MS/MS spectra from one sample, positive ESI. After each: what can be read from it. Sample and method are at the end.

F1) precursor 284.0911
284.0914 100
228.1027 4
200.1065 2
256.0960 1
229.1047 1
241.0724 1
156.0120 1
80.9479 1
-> Peaks explained: 256.0960 C15H14NO3+, 228.1027 C14H14NO2+, 200.1065 C13H14NO+. Ion formula probably C16H14NO4+. Observed at 219 s.

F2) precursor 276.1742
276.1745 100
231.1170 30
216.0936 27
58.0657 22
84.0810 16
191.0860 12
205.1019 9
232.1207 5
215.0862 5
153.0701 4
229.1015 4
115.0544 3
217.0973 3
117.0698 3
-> Likely formula C20H21N ([M+H]+, ion C20H22N+). Observed at 219 s.
Candidates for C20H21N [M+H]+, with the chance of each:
cyclobenzaprine, CN(C)CCC=C1c2ccccc2C=Cc2ccccc21: 0.47
CN(C)CCC=C1C=c2ccccc2=Cc2ccccc21: 0.06
something else: 0.47

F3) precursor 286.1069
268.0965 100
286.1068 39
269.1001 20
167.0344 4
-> Ion formula C16H16NO4+; adduct and structure open. Class: Coumarins and derivatives. Observed at 252 s.

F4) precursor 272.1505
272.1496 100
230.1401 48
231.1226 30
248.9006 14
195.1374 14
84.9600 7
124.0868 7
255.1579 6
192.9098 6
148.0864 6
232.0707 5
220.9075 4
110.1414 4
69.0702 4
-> Ion formula C14H18N5O+; adduct and structure open. This ion alone may not settle the call. Observed at 305 s.

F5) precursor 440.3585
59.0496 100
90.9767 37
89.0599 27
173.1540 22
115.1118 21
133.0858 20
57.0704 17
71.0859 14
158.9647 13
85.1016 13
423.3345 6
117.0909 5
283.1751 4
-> Assigned ions: 173.1540 C10H21O2+, 115.1118 C7H15O+, 89.0599 C4H9O2+, 59.0496 C3H7O+. Likely formula C22H46O7 ([M+NH4]+, ion C22H50NO7+). Class: Organooxygen compounds. Observed at 306 s.
Candidates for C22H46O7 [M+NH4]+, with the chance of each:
CCCCOCC(C)OCC(C)OCC(C)OCC(C)OCC(C)OCC(C)O: 0.34
CCCCOC(C)COC(C)COC(C)COC(C)COC(C)COC(C)CO: 0.07
CCCCOCCCOCCCOCCCOCCCOCCCOCCCO (in silico): 0.03
something else: 0.56

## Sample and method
Source: Mus musculus
Instrument: Q Exactive
Preparation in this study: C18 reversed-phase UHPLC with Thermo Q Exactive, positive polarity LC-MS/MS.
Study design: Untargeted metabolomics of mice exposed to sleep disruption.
Strain: C57BL/6N
Run type: standard
Method: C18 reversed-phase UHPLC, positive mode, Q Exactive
Material: standard mix
Title: ONR MouseStudy
